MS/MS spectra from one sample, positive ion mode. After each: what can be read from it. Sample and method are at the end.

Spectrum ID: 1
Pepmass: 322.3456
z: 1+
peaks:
69.0704 = 1000 <C5H9+>
55.0548 = 644 <C4H7+>
57.0705 = 514 <C4H9+>
83.0860 = 448 <C6H11+>
299.0614 = 291
97.1015 = 283 <C7H13+>
111.1169 = 261 <C8H15+>
71.0861 = 214 <C5H11+>
266.9988 = 168
85.1016 = 113 <C6H13+>
91.0578 = 73
95.0859 = 53 <C7H11+>
283.0301 = 52
281.0515 = 49
222.8692 = 49
53.0027 = 42
81.0705 = 42 <C6H9+>
248.9870 = 41
Result: Ion formula C22H44N+; adduct and structure open. (p = 0.99). It comes off at 1005 s.

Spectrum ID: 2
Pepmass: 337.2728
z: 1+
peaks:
67.0549 = 1000 <C5H7+>
81.0704 = 796 <C6H9+>
95.0860 = 489 <C7H11+>
55.0549 = 441 <C4H7+>
69.0705 = 441 <C5H9+>
337.2732 = 311 <C21H37O3+ (precursor)>
79.0547 = 260 <C6H7+>
57.0341 = 217 <C3H5O+>
109.1014 = 211 <C8H13+>
93.0703 = 194 <C7H9+>
83.0861 = 190 <C6H11+>
91.0546 = 166 <C7H7+>
105.0702 = 123 <C8H9+>
107.0859 = 122 <C8H11+>
119.0856 = 85 <C9H11+>
133.1011 = 72 <C10H13+>
97.1016 = 70 <C7H13+>
121.1012 = 69 <C9H13+>
Result: Ion formula C21H37O3+; adduct and structure open. (p = 1.00). It comes off at 842 s.

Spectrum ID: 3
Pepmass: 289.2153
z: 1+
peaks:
85.0653 = 1000 <C5H9O+>
289.2159 = 772 <C19H29O2+ (precursor)>
59.0498 = 771 <C3H7O+>
173.1324 = 532 <C13H17+>
55.0548 = 477 <C4H7+>
91.0546 = 469 <C7H7+>
157.1011 = 458 <C12H13+>
93.0703 = 427 <C7H9+>
183.1166 = 367
95.0859 = 362 <C7H11+>
143.0855 = 346 <C11H11+>
105.0702 = 329 <C8H9+>
119.0856 = 329 <C9H11+>
142.0776 = 312 <C11H10+•>
131.0855 = 299 <C10H11+>
125.0962 = 294 <C8H13O+>
133.1011 = 278 <C10H13+>
159.1167 = 261 <C12H15+>
Result: Ion formula C19H29O2+; adduct and structure open. (p = 1.00). It comes off at 1013 s.

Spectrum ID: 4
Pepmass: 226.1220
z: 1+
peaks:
91.0547 = 1000 <C7H7+>
84.9602 = 142
116.9721 = 117
117.9799 = 65
162.0073 = 56
226.1224 = 51 <C15H16NO+ (precursor)>
161.9694 = 45
181.1010 = 33
65.0392 = 26
101.9502 = 25
148.0756 = 24
115.9643 = 22
143.9968 = 21
114.9565 = 21
58.9433 = 20
139.9878 = 19
57.9355 = 19
102.9706 = 18
Result: Ion formula C15H16NO+; adduct and structure open. Class: Benzene and substituted derivatives. (p = 0.93). It comes off at 749 s.

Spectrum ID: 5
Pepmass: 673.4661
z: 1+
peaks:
275.2003 = 1000 <C18H27O2+>
81.0704 = 847 <C6H9+>
79.0548 = 615 <C6H7+>
91.0546 = 559 <C7H7+>
67.0549 = 529 <C5H7+>
404.1965 = 463
105.0701 = 427 <C8H9+>
93.0703 = 334 <C7H9+>
581.2391 = 312
55.0549 = 298 <C4H7+>
119.0857 = 282 <C9H11+>
95.0860 = 280 <C7H11+>
641.2599 = 264
549.2131 = 259
95.0495 = 246 <C6H7O+>
133.1012 = 233 <C10H13+>
109.0651 = 232 <C7H9O+>
253.1334 = 231
Result: Ion formula C40H65O8+; adduct and structure open. (p = 0.98). It comes off at 918 s.

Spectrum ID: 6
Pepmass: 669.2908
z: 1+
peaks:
637.2652 = 1000 <C36H37N4O7+ loss of CH4O>
609.2708 = 645 <C35H37N4O6+ loss of C2H4O2>
577.2439 = 141
507.2032 = 104
340.1422 = 66
67.0548 = 65 <C5H7+>
315.1365 = 63
300.1126 = 62
530.1946 = 59 <C29H28N3O7+>
461.1951 = 53
389.1398 = 48
Result: Ion C37H41N4O8+, likely [M+H]+ of C37H40N4O8; structure open. Class: Tetrapyrroles and derivatives. (p = 0.91). It comes off at 924 s.
Chance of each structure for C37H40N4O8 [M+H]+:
- CCC1=C(C)C2=Cc3[nH]c(c(C)c3C(C)=O)C=C3N=C(C(=C(O)C(=O)OC)C4=NC(=CC1=N2)C(C)=C4C(=O)OC)C(CCC(=O)OC)C3C: 22%
- not listed: 78%

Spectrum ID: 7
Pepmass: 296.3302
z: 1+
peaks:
69.0705 = 1000 <C5H9+>
57.0705 = 587 <C4H9+>
55.0549 = 538 <C4H7+>
83.0861 = 510 <C6H11+>
97.1016 = 404 <C7H13+>
71.0861 = 343 <C5H11+>
111.1170 = 343 <C8H15+>
85.1015 = 143 <C6H13+>
219.0596 = 95
67.0547 = 68 <C5H7+>
165.9874 = 60
219.0525 = 60
97.0649 = 54
248.9688 = 47
169.1137 = 46
83.9329 = 45
246.9402 = 43
141.8863 = 41
Result: Ion formula C20H42N+; adduct and structure open. (p = 1.00). It comes off at 1010 s.

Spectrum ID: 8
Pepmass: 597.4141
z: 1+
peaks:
67.0549 = 1000 <C5H7+>
81.0704 = 770 <C6H9+>
79.0548 = 715 <C6H7+>
91.0547 = 634 <C7H7+>
93.0703 = 525 <C7H9+>
95.0859 = 509 <C7H11+>
105.0702 = 453 <C8H9+>
133.1012 = 292 <C10H13+>
119.0857 = 292 <C9H11+>
147.1168 = 233 <C11H15+>
107.0858 = 223 <C8H11+>
55.0549 = 220 <C4H7+>
121.1013 = 215 <C9H13+>
131.0856 = 201 <C10H11+>
95.0496 = 199 <C6H7O+>
69.0705 = 187 <C5H9+>
213.1634 = 172 <C16H21+>
231.1741 = 166 <C16H23O+>
Result: Ion formula probably C37H57O6+. (p = 0.81). It comes off at 921 s.

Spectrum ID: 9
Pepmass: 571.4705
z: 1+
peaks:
55.0549 = 1000 <C4H7+>
79.0548 = 884 <C6H7+>
67.0549 = 859 <C5H7+>
69.0705 = 801 <C5H9+>
93.0703 = 770 <C7H9+>
83.0860 = 680 <C6H11+>
81.0704 = 663 <C6H9+>
91.0547 = 582 <C7H7+>
97.1016 = 469 <C7H13+>
95.0859 = 379 <C7H11+>
121.1013 = 323 <C9H13+>
105.0702 = 293 <C8H9+>
57.0706 = 288 <C4H9+>
95.0495 = 281 <C6H7O+>
107.0858 = 280 <C8H11+>
119.0856 = 189 <C9H11+>
71.0862 = 179 <C5H11+>
135.1169 = 170 <C10H15+>
Result: Ion formula C37H63O4+; adduct and structure open. Class: Glycerolipids. (p = 0.99). It comes off at 975 s.

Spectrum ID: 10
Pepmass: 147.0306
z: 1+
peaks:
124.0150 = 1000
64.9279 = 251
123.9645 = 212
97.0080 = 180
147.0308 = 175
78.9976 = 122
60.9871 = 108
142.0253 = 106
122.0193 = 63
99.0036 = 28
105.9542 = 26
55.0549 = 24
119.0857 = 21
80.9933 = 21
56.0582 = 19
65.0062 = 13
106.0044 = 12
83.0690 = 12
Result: Unassigned. It comes off at 744 s.

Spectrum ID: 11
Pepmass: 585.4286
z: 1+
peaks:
105.0702 = 1000 <C8H9+>
91.0547 = 732 <C7H7+>
119.0857 = 708 <C9H11+>
79.0548 = 590 <C6H7+>
93.0703 = 585 <C7H9+>
81.0704 = 552 <C6H9+>
145.1011 = 504 <C11H13+>
133.1012 = 447 <C10H13+>
121.1013 = 412 <C9H13+>
131.0856 = 368 <C10H11+>
67.0548 = 364 <C5H7+>
157.1012 = 343 <C12H13+>
55.0549 = 337 <C4H7+>
117.0701 = 321 <C9H9+>
159.1166 = 297 <C12H15+>
95.0495 = 296 <C6H7O+>
107.0858 = 282 <C8H11+>
95.0859 = 273 <C7H11+>
Result: Ion formula C40H57O3+; adduct and structure open. (p = 0.97). It comes off at 939 s.

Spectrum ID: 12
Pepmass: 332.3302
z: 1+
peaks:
119.0857 = 1000 <C9H11+>
91.0546 = 300 <C7H7+>
332.3307 = 158 <C23H42N+ (precursor)>
117.0700 = 114 <C9H9+>
212.2370 = 97 <C14H30N+>
58.0658 = 73 <C3H8N+>
104.0623 = 36
103.0545 = 28
214.2527 = 20
93.0703 = 15
79.0548 = 11
278.9995 = 11
213.2414 = 11
72.0813 = 11
117.8648 = 10
Result: Ion formula probably C23H42N+. (p = 0.79). It comes off at 806 s.
Chance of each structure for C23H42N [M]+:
- dodecyl-[(4-ethylphenyl)methyl]-dimethylazanium, CCCCCCCCCCCC[N+](C)(C)Cc1ccc(CC)cc1: 27%
- Benzyl-dimethyl-tetradecylammonium, CCCCCCCCCCCCCC[N+](C)(C)Cc1ccccc1: 8%
- dodecyl-dimethyl-(1-phenylpropan-2-yl)azanium, CCCCCCCCCCCC[N+](C)(C)C(C)Cc1ccccc1: 6%
- not listed: 59%

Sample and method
Source: Arabidopsis thaliana
MS platform: Q Exactive
Genotype: wild type (Col)
Setting: far-red enriched light
Treatment: wounding
Time: 6 h after wounding
Extract: methanol-water (1:1)
Method: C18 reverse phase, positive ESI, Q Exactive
Material: leaves
Project: Athaliana WT mutant 0-6h positive mode
